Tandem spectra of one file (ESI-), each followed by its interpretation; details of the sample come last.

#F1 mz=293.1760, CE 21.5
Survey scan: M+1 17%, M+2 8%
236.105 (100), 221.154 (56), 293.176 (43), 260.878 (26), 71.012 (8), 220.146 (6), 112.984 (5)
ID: Likely formula C17H26O4 ([M-H]-, ion C17H25O4-). Confidence 0.99. RT = 1226 s.
Peak assignments: 293.176 C17H25O4- precursor | 236.105 C13H16O4-• | 221.154 C14H21O2- (loss of C3H4O2)
Structure candidates for C17H26O4 [M-H]-, most likely first: 0.37 CC(C)(C)C1=CC(O)(CCC(=O)O)C=C(C(C)(C)C)C1=O | 0.04 CCOC(=O)C1=CC(O)(C(C)(C)C)C(=O)C(C(C)(C)C)=C1 | 0.04 (3,5-ditert-butyl-4-hydroxyphenyl) 3-hydroxypropanoate, CC(C)(C)c1cc(OC(=O)CCO)cc(C(C)(C)C)c1O | 0.55 something else

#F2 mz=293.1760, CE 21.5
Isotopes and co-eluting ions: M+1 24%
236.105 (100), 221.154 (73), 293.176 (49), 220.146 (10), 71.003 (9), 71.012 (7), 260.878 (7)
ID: Likely formula C17H26O4 ([M-H]-, ion C17H25O4-). Confidence 0.99. RT = 1237 s.
Peak assignments: 293.176 C17H25O4- precursor | 236.105 C13H16O4-• | 221.154 C14H21O2- (loss of C3H4O2)
Structure candidates for C17H26O4 [M-H]-, most likely first: 0.37 CC(C)(C)C1=CC(O)(CCC(=O)O)C=C(C(C)(C)C)C1=O | 0.04 CCOC(=O)C1=CC(O)(C(C)(C)C)C(=O)C(C(C)(C)C)=C1 | 0.04 (3,5-ditert-butyl-4-hydroxyphenyl) 3-hydroxypropanoate, CC(C)(C)c1cc(OC(=O)CCO)cc(C(C)(C)C)c1O | 0.55 something else

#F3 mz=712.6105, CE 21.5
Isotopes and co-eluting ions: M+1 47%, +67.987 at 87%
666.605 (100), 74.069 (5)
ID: Ion formula C42H82NO7-; adduct and structure open. Class: Sphingolipids. Confidence 0.99. RT = 1239 s.
Peak assignments: 666.605 C41H80NO5- (loss of CH2O2)

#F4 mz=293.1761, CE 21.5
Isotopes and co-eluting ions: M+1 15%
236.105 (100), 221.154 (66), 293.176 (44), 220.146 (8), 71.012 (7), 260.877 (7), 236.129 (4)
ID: Likely formula C17H26O4 ([M-H]-, ion C17H25O4-). Confidence 0.99. RT = 1248 s.
Peak assignments: 293.176 C17H25O4- precursor | 236.105 C13H16O4-• | 221.154 C14H21O2- (loss of C3H4O2)
Structure candidates for C17H26O4 [M-H]-, most likely first: 0.37 CC(C)(C)C1=CC(O)(CCC(=O)O)C=C(C(C)(C)C)C1=O | 0.04 CCOC(=O)C1=CC(O)(C(C)(C)C)C(=O)C(C(C)(C)C)=C1 | 0.04 (3,5-ditert-butyl-4-hydroxyphenyl) 3-hydroxypropanoate, CC(C)(C)c1cc(OC(=O)CCO)cc(C(C)(C)C)c1O | 0.55 something else

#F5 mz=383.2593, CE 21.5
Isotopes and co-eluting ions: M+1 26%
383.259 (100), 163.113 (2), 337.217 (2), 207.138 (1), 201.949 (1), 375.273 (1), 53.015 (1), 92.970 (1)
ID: Likely formula C25H36O3 ([M-H]-, ion C25H35O3-). Confidence 0.94. RT = 1250 s.
Peak assignments: 383.259 C25H35O3- precursor | 337.217 C23H29O2- (loss of C2H6O) | 163.113 C11H15O-

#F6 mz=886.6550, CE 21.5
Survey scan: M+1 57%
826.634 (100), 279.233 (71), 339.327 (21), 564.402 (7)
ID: [M+HCOO]- of PC 18:2_22:0, C48H92NO8P (rule-based lipid annotation). Double-bond positions are not determined. RT = 1251 s.
Peak assignments: 826.634 C47H89NO8P- (loss of C2H4O2) | 564.402 C29H59NO7P- | 339.327 C22H43O2- | 279.233 C18H31O2-

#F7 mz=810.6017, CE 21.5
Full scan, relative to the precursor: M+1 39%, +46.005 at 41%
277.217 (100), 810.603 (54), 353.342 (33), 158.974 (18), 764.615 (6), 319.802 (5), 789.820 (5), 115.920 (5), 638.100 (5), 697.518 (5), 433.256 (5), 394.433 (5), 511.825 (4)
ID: Likely formula C46H86NO8P ([M-H]-, ion C46H85NO8P-). Class: Glycerophospholipids. Confidence 0.95. RT = 1259 s.
Peak assignments: 810.603 C46H85NO8P- precursor | 697.518 C40H74O7P- | 353.342 C23H45O2- | 277.217 C18H29O2-

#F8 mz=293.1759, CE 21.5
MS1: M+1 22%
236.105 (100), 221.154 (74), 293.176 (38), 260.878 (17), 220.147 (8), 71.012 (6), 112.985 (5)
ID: Likely formula C17H26O4 ([M-H]-, ion C17H25O4-). Confidence 0.99. RT = 1259 s.
Peak assignments: 293.176 C17H25O4- precursor | 236.105 C13H16O4-• | 221.154 C14H21O2- (loss of C3H4O2)
Structure candidates for C17H26O4 [M-H]-, most likely first: 0.37 CC(C)(C)C1=CC(O)(CCC(=O)O)C=C(C(C)(C)C)C1=O | 0.04 CCOC(=O)C1=CC(O)(C(C)(C)C)C(=O)C(C(C)(C)C)=C1 | 0.04 (3,5-ditert-butyl-4-hydroxyphenyl) 3-hydroxypropanoate, CC(C)(C)c1cc(OC(=O)CCO)cc(C(C)(C)C)c1O | 0.55 something else

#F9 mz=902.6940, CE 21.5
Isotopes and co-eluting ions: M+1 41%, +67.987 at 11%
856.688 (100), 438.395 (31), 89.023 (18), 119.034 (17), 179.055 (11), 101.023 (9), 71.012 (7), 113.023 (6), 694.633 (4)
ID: Ion formula C50H96NO12-; adduct and structure open. Confidence 0.99. RT = 1269 s.
Peak assignments: 856.688 C49H94NO10- (loss of CH2O2) | 438.395 C27H52NO3- | 179.055 C6H11O6-

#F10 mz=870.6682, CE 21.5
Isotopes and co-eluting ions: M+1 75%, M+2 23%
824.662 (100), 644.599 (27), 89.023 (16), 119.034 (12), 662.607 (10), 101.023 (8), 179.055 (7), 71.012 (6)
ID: Ion formula C49H92NO11-; adduct and structure open. Class: Sphingolipids. Confidence 1.00. RT = 1280 s.
Peak assignments: 824.662 C48H90NO9- (loss of CH2O2) | 662.607 C42H80NO4- | 644.599 C42H78NO3- | 179.055 C6H11O6-

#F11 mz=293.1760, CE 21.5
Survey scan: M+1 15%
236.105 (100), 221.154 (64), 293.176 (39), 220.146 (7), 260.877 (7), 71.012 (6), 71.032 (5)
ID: Likely formula C17H26O4 ([M-H]-, ion C17H25O4-). Confidence 0.99. RT = 1282 s.
Peak assignments: 293.176 C17H25O4- precursor | 236.105 C13H16O4-• | 221.154 C14H21O2- (loss of C3H4O2)
Structure candidates for C17H26O4 [M-H]-, most likely first: 0.37 CC(C)(C)C1=CC(O)(CCC(=O)O)C=C(C(C)(C)C)C1=O | 0.04 CCOC(=O)C1=CC(O)(C(C)(C)C)C(=O)C(C(C)(C)C)=C1 | 0.04 (3,5-ditert-butyl-4-hydroxyphenyl) 3-hydroxypropanoate, CC(C)(C)c1cc(OC(=O)CCO)cc(C(C)(C)C)c1O | 0.55 something else

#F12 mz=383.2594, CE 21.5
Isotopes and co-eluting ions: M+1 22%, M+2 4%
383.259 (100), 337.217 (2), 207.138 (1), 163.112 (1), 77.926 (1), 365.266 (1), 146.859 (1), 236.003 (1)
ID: Likely formula C25H36O3 ([M-H]-, ion C25H35O3-). Confidence 0.95. RT = 1284 s.
Peak assignments: 383.259 C25H35O3- precursor | 337.217 C23H29O2- (loss of C2H6O) | 207.138 C13H19O2- | 163.112 C11H15O-

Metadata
Organism or sample type: Solanum lycopersicum
Instrument: Thermo Q Exactive Plus Orbitrap
Run details: extract: isopropanol/chloroform/methanol lipid extraction; method: C30 reversed phase, negative mode; strain: Moneymaker; material: roots; treatment: control (no waterlogging); chromatography: Reversed phase; Thermo Accucore C30 (150 x 2.1mm,2.6um)
Title: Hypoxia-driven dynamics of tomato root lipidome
